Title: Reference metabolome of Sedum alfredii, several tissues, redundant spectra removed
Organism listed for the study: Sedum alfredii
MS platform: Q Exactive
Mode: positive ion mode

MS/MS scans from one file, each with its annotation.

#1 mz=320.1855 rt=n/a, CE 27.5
# + (below 5%)
67.0551 [C5H7+]; 117.0338
# ++ (5-25%)
70.0659 [C4H8N+]; 135.0443 [C8H7O2+ (C10H19NO2 lost)]; 145.0285 [C9H5O2+ (C9H21NO2 lost)]; 158.1541 [C9H20NO+ (C9H6O3 lost)]
# +++ (above 25% of base peak)
98.0970 [C6H12N+]; 140.1435 [C9H18N+ (C9H8O4 lost)]; 163.0391 [C9H7O3+ (C9H19NO lost)]; 320.1857 [C18H26NO4+ precursor]
Interpretation: Ion formula C18H26NO4+; adduct and structure open. Class: Cinnamic acids and derivatives.

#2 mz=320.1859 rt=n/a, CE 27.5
# ++ (5-25%)
89.0391 [C7H5+]; 98.0970 [C6H12N+]; 117.0339 [C8H5O+]; 149.0599 [C9H9O2+ (C9H17NO2 lost)]
# +++ (above 25% of base peak)
84.0815 [C5H10N+]; 126.1280 [C8H16N+ (C10H10O4 lost)]; 144.1384 [C8H18NO+ (C10H8O3 lost)]; 145.0285 [C9H5O2+ (C9H21NO2 lost)]; 177.0548 [C10H9O3+ (C8H17NO lost)]; 320.1857 [C18H26NO4+ precursor]
Interpretation: Ion formula C18H26NO4+; adduct and structure open. Class: Cinnamic acids and derivatives.

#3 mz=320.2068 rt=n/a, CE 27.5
# + (below 5%)
61.0294; 97.0290; 112.8961; 127.0391
# ++ (5-25%)
69.0343 [C4H5O+]; 85.0291 [C4H5O2+]; 98.0969 [C6H12N+]; 140.1434 [C9H18N+ (C6H12O6 lost)]
# +++ (above 25% of base peak)
158.1541 [C9H20NO+ (C6H10O5 lost)]; 320.2067 [C15H30NO6+ precursor]
Interpretation: Ion C15H30NO6+, likely [M+H]+ of C15H29NO6; structure open.
Possible structures for C15H29NO6 [M+H]+ (probability): CC(CC1CCCCN1C)OC1OC(CO)C(O)C(O)C1O (in silico) (0.18); other (0.82)

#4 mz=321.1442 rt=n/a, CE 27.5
# ++ (5-25%)
70.0660 [C4H8N+]; 84.0815 [C5H10N+]; 136.0759 [C8H10NO+ (C8H11NO4 lost)]; 198.0915 [C13H12NO+ (C3H9NO4 lost)]; 215.1182 [C13H15N2O+ (C3H6O4 lost)]; 285.1237 [C16H17N2O3+ (2 H2O lost)]
# +++ (above 25% of base peak)
243.1131 [C14H15N2O2+ (C2H6O3 lost)]; 261.1235 [C14H17N2O3+ (C2H4O2 lost)]; 303.1340 [C16H19N2O4+ (H2O lost)]; 321.1446 [C16H21N2O5+ precursor]
Interpretation: Ion C16H21N2O5+, likely [M+H]+ of C16H20N2O5; structure open.
Possible structures for C16H20N2O5 [M+H]+ (probability): Cc1ncc(CO)c(Cc2nc(C)c(O)c(CO)c2CO)c1O (0.07); Cc1ncc(Cc2nc(C)c(O)c(CO)c2CO)c(CO)c1O (0.04); other (0.89)

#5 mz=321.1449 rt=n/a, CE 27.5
# ++ (5-25%)
206.0838 [C14H10N2+•]; 239.1183 [C15H15N2O+ (CH6O4 lost)]
# +++ (above 25% of base peak)
156.0658 [C7H10NO3+ (C9H11NO2 lost)]; 166.0865 [C9H12NO2+ (C7H9NO3 lost)]; 267.1129 [C16H15N2O2+ (3 H2O lost)]; 276.1230 [C15H18NO4+ (CH3NO lost)]; 285.1237 [C16H17N2O3+ (2 H2O lost)]; 303.1340 [C16H19N2O4+ (H2O lost)]; 304.1181 [C16H18NO5+ (NH3 lost)]; 321.1443 [C16H21N2O5+ precursor]
Interpretation: Ion formula C16H21N2O5+; adduct and structure open.
Possible structures for C16H20N2O5 [M+H]+ (probability): Cc1ncc(CO)c(Cc2nc(C)c(O)c(CO)c2CO)c1O (0.12); other (0.88)

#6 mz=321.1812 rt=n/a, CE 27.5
# ++ (5-25%)
81.0706 [C6H9+]; 93.0705 [C7H9+]; 95.0861 [C7H11+]; 109.1016 [C8H13+]; 156.1021 [C8H14NO2+ (C9H11NO2 lost)]; 303.2314
# +++ (above 25% of base peak)
86.0971 [C5H12N+]; 120.0811 [C8H10N+]; 128.1072 [C7H14NO+ (C10H11NO3 lost)]; 166.0864 [C9H12NO2+ (C8H13NO2 lost)]
Interpretation: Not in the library, but it fragments like 2-pentanamido-3-phenylpropanoic acid (CCCCC(=O)NC(Cc1ccccc1)C(=O)O) offset by +71.0371 = +C3H5NO. 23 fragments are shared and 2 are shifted. Ion C17H25N2O4+, neutral C17H24N2O4. The formula is firmer than the structure.

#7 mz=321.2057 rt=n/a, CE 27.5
# +++ (above 25% of base peak)
55.0551 [C4H7+]; 67.0551 [C5H7+]; 81.0707 [C6H9+]; 93.0705 [C7H9+]; 95.0860 [C7H11+]; 107.0861 [C8H11+]; 109.1016 [C8H13+]; 135.0807 [C9H11O+ (C10H18O3 lost)]; 137.0963 [C9H13O+ (C10H16O3 lost)]; 165.0911 [C10H13O2+ (C9H16O2 lost)]
Interpretation: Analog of FA 18:4;O; mass difference +27.9949, +CO. (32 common, 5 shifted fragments) That gives C19H28O4 ([M+H]+). The formula is firmer than the structure.

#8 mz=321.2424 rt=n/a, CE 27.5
# +++ (above 25% of base peak)
69.0707 [C5H9+]; 81.0706 [C6H9+]; 83.0862 [C6H11+]; 93.0705 [C7H9+]; 95.0861 [C7H11+]; 107.0860 [C8H11+]; 109.1016 [C8H13+]; 121.1015 [C9H13+]; 135.1169 [C10H15+ (C10H18O3 lost)]; 303.2319 [C20H31O2+ (H2O lost)]
Interpretation: Ion formula C20H33O3+; adduct and structure open.

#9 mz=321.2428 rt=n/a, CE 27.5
# +++ (above 25% of base peak)
69.0707 [C5H9+]; 81.0706 [C6H9+]; 95.0861 [C7H11+]; 107.0861 [C8H11+]; 109.1017 [C8H13+]; 123.1172 [C9H15+ (C11H18O3 lost)]; 151.1120 [C10H15O+ (C10H18O2 lost)]; 179.1069 [C11H15O2+ (C9H18O lost)]; 303.2319 [C20H31O2+ (H2O lost)]; 321.2417 [C20H33O3+ precursor]
Interpretation: Ion formula C20H33O3+; adduct and structure open.

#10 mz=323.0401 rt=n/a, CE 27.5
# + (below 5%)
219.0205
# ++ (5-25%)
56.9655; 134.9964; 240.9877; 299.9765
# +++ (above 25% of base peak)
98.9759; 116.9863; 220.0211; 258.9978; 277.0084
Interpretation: Unassigned.

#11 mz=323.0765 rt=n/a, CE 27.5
# ++ (5-25%)
72.0816; 84.0814; 91.0548 [C7H7+]; 95.0133 [C5H3O2+]; 111.0080 [C5H3O3+]; 129.0183 [C5H5O4+ (C10H10O4 lost)]; 129.1024; 323.0762 [C15H15O8+ precursor]
# +++ (above 25% of base peak)
119.0494 [C8H7O+]; 147.0441 [C9H7O2+ (C6H8O6 lost)]
Interpretation: Ion formula C15H15O8+; adduct and structure open.
Possible structures for C15H14O8 [M+H]+ (probability): O=C(C=Cc1ccc(O)cc1)OC1=C(O)C(C(O)CO)OC1=O (0.08); O=C(C=Cc1ccc(O)cc1)OC1=C(O)C(=O)OC1C(O)CO (0.05); other (0.87)

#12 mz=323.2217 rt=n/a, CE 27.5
# ++ (5-25%)
55.0551 [C4H7+]; 62.0609; 67.0551 [C5H7+]; 69.0708 [C5H9+]; 79.0550 [C6H7+]; 81.0705 [C6H9+]; 97.1018 [C7H13+]; 125.0964 [C8H13O+ (C11H18O3 lost)]; 305.2115 [C19H29O3+ (H2O lost)]
# +++ (above 25% of base peak)
291.1955 [C18H27O3+ (CH4O lost)]
Interpretation: Ion formula C19H31O4+; adduct and structure open.

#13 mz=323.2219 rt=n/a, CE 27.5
# ++ (5-25%)
273.1849 [C18H25O2+ (CH6O2 lost)]
# +++ (above 25% of base peak)
57.0344 [C3H5O+]; 67.0551 [C5H7+]; 81.0707 [C6H9+]; 85.0655 [C5H9O+]; 95.0498 [C6H7O+]; 109.0654 [C7H9O+]; 113.0601 [C6H9O2+]; 135.0806 [C9H11O+ (C10H20O3 lost)]; 291.1958 [C18H27O3+ (CH4O lost)]
Interpretation: Ion formula C19H31O4+; adduct and structure open.

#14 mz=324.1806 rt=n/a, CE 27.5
# ++ (5-25%)
67.0551 [C5H7+]; 95.0497 [C6H7O+]; 97.0653 [C6H9O+]; 98.0969 [C6H12N+]
# +++ (above 25% of base peak)
135.0806 [C9H11O+ (C8H15NO4 lost)]; 137.0962 [C9H13O+ (C8H13NO4 lost)]; 163.0755 [C10H11O2+ (C7H15NO3 lost)]; 166.0864 [C9H12NO2+ (C8H14O3 lost)]; 278.1752 [C16H24NO3+ (CH2O2 lost)]; 306.1700 [C17H24NO4+ (H2O lost)]
Interpretation: Ion C17H26NO5+, likely [M+H]+ of C17H25NO5; structure open.
Possible structures for C17H25NO5 [M+H]+ (probability): CC(=CC(C)C(=O)CC(O)CC1CC(=O)N=C(O)C1)C1OC1C (0.21); 5-hydroxy-9-methylstreptimidone, CC=CC(C)=CC(C)(O)C(=O)CC(O)CC1CC(=O)N=C(O)C1 (0.12); other (0.67)

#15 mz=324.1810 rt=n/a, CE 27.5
# ++ (5-25%)
69.0708 [C5H9+]; 81.0706 [C6H9+]; 97.0655 [C6H9O+]; 232.1700 [C15H22NO+ (C2H4O4 lost)]; 243.1384 [C16H19O2+ (CH7NO3 lost)]; 278.1755 [C16H24NO3+ (CH2O2 lost)]; 288.1600 [C17H22NO3+ (2 H2O lost)]
# +++ (above 25% of base peak)
162.0916 [C10H12NO+ (C7H14O4 lost)]; 260.1649 [C16H22NO2+ (CH2O2 + H2O lost)]; 306.1703 [C17H24NO4+ (H2O lost)]
Interpretation: Ion C17H26NO5+, likely [M+H]+ of C17H25NO5; structure open.

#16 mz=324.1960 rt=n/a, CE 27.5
# + (below 5%)
93.0705; 105.0704 [C8H9+]; 118.0655 [C8H8N+]; 132.0807
# ++ (5-25%)
79.0549 [C6H7+]; 107.0496 [C7H7O+]; 131.0493 [C9H7O+ (C12H19NO lost)]
# +++ (above 25% of base peak)
103.0547 [C8H7+]; 176.1435 [C12H18N+ (C9H8O2 lost)]; 324.1957 [C21H26NO2+ precursor]
Interpretation: Ion formula C21H26NO2+; adduct and structure open.

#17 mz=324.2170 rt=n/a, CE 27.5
# ++ (5-25%)
91.0548 [C7H7+]; 93.0705 [C7H9+]; 105.0703 [C8H9+]; 133.1014 [C10H13+ (C8H17NO4 lost)]; 147.1169 [C11H15+ (C7H15NO4 lost)]; 324.2171 [C18H30NO4+ precursor]
# +++ (above 25% of base peak)
86.0971 [C5H12N+]; 132.1021 [C6H14NO2+ (C12H16O2 lost)]; 151.1119 [C10H15O+ (C8H15NO3 lost)]; 278.2116 [C17H28NO2+ (CH2O2 lost)]
Interpretation: [M+H]+, C18H29NO4, CCC=CCC1C(=O)CCC1CC(=O)NC(C(=O)O)C(C)CC, JA-L-Ile [level 2] Isomers are not excluded. Class: Organic acids and derivatives / Carboxylic acids and derivatives.

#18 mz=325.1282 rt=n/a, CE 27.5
# ++ (5-25%)
93.0704 [C7H9+]; 147.1169 [C11H15+ (C5H6O7 lost)]
# +++ (above 25% of base peak)
83.0498 [C5H7O+]; 105.0703 [C8H9+]; 133.1014 [C10H13+ (C6H8O7 lost)]; 149.0963 [C10H13O+ (C6H8O6 lost)]; 161.0961 [C11H13O+ (C5H8O6 lost)]; 175.1119 [C12H15O+ (C4H6O6 lost)]; 203.1067 [C13H15O2+ (C3H6O5 lost)]; 221.1173 [C13H17O3+ (C3H4O4 lost)]
Interpretation: Ion C16H21O7+, likely [M+H]+ of C16H20O7; structure open.

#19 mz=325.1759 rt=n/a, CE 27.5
# +++ (above 25% of base peak)
81.0706 [C6H9+]; 87.0447 [C4H7O2+]; 122.0967 [C8H12N+]; 123.0555 [C6H7N2O+]; 137.0598 [C8H9O2+ (C8H16N2O3 lost)]; 141.0659 [C6H9N2O2+ (C10H16O3 lost)]; 149.1075 [C9H13N2+ (C7H12O5 lost)]; 235.1441 [C13H19N2O2+ (C3H6O3 lost)]; 298.1649 [C15H24NO5+ (HCN lost)]; 325.1760 [C16H25N2O5+ precursor]
Interpretation: Ion formula probably C16H25N2O5+.

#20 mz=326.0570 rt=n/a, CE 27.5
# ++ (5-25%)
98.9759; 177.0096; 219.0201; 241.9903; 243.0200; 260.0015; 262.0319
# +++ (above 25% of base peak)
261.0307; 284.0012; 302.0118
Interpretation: Unassigned.

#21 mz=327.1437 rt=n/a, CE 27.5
# +++ (above 25% of base peak)
69.0343 [C4H5O+]; 81.0706 [C6H9+]; 93.0705 [C7H9+]; 95.0862 [C7H11+]; 111.0809 [C7H11O+]; 139.0755 [C8H11O2+ (C8H12O5 lost)]; 195.1382 [C12H19O2+ (C4H4O5 lost)]; 241.1436 [C13H21O4+ (C3H2O3 lost)]; 309.1332 [C16H21O6+ (H2O lost)]; 327.1440 [C16H23O7+ precursor]
Interpretation: Ion formula probably C16H23O7+.

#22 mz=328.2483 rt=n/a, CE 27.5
# ++ (5-25%)
79.0550 [C6H7+]; 171.1017 [C9H15O3+ (C9H19NO lost)]
# +++ (above 25% of base peak)
55.0551 [C4H7+]; 83.0862 [C6H11+]; 97.1018 [C7H13+]; 98.9847; 107.0860 [C8H11+]; 125.0963 [C8H13O+]; 189.1123 [C9H17O4+ (C9H17N lost)]; 275.2006 [C18H27O2+ (2 H2O + NH3 lost)]
Interpretation: Ion formula C18H34NO4+; adduct and structure open.

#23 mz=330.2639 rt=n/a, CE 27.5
# +++ (above 25% of base peak)
55.0552 [C4H7+]; 67.0551 [C5H7+]; 79.0550 [C6H7+]; 81.0706 [C6H9+]; 93.0705 [C7H9+]; 95.0861 [C7H11+]; 98.9848; 139.1119 [C9H15O+ (C9H21NO3 lost)]; 195.1379; 277.2163 [C18H29O2+ (2 H2O + NH3 lost)]
Interpretation: Ion C18H36NO4+, likely [M+NH4]+ of C18H32O4; structure open.

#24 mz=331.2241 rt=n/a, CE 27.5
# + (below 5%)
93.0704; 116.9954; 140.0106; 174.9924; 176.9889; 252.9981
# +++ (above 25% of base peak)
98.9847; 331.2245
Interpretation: No annotation.

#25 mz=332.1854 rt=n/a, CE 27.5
# + (below 5%)
70.0659 [C4H8N+]; 84.0815; 314.1956
# ++ (5-25%)
86.0971 [C5H12N+]; 91.0548 [C7H7+]; 93.0704 [C7H9+]; 103.0547 [C8H7+]; 212.1281 [C11H18NO3+ (C8H8O lost)]
# +++ (above 25% of base peak)
121.0650 [C8H9O+]; 332.1858 [C19H26NO4+ precursor]
Interpretation: Ion formula C19H26NO4+; adduct and structure open.

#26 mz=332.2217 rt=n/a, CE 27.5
# ++ (5-25%)
81.0706 [C6H9+]; 91.0548 [C7H7+]; 93.0704 [C7H9+]; 98.0969 [C6H12N+]; 166.1591 [C11H20N+ (C9H10O3 lost)]
# +++ (above 25% of base peak)
107.0496 [C7H7O+]; 110.0968 [C7H12N+]; 121.0650 [C8H9O+]; 217.1461 [C14H19NO+•]; 286.2165
Interpretation: Ion formula C20H30NO3+; adduct and structure open.

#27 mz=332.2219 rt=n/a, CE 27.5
# ++ (5-25%)
81.0706 [C6H9+]; 91.0549 [C7H7+]; 93.0705 [C7H9+]; 103.0547 [C8H7+]; 166.1592 [C11H20N+ (C9H10O3 lost)]; 332.2222 [C20H30NO3+ precursor]
# +++ (above 25% of base peak)
110.0968 [C7H12N+]; 121.0651 [C8H9O+]; 217.1462 [C14H19NO+•]; 286.2166 [C19H28NO+ (CH2O2 lost)]
Interpretation: Ion formula C20H30NO3+; adduct and structure open.

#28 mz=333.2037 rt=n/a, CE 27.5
# + (below 5%)
67.0550 [C5H7+]; 83.0496 [C5H7O+]; 93.0705 [C7H9+]; 105.0704 [C8H9+]; 107.0864 [C8H11+]; 119.0855 [C9H11+]; 176.9891
# ++ (5-25%)
98.9847
# +++ (above 25% of base peak)
315.1931 [C18H28NaO3+ (H2O lost)]; 333.2039 [C18H30NaO4+ precursor]
Interpretation: Ion C18H30NaO4+, likely [M+Na]+ of C18H30O4; structure open.

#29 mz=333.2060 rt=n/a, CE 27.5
# +++ (above 25% of base peak)
91.0549 [C7H7+]; 93.0705 [C7H9+]; 95.0498 [C6H7O+]; 107.0861 [C8H11+]; 119.0859 [C9H11+]; 121.0651 [C8H9O+]; 121.1016 [C9H13+]; 147.0806 [C10H11O+ (C10H18O3 lost)]; 193.0861 [C11H13O3+ (C9H16O lost)]; 333.2029
Interpretation: Ion C20H29O4+, likely [M+H]+ of C20H28O4; structure open.

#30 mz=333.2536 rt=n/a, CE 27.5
# ++ (5-25%)
70.0660 [C4H8N+]; 79.0549 [C6H7+]; 81.0706 [C6H9+]; 120.0811 [C8H10N+]; 138.1278 [C9H16N+ (C11H17NO2 lost)]; 148.1120 [C10H14N+ (C10H19NO2 lost)]; 150.1279 [C10H16N+ (C10H17NO2 lost)]; 287.2482 [C19H31N2+ (CH2O2 lost)]; 333.2528 [C20H33N2O2+ precursor]
# +++ (above 25% of base peak)
218.1904 [C15H24N+ (C5H9NO2 lost)]
Interpretation: Ion formula C20H33N2O2+; adduct and structure open.
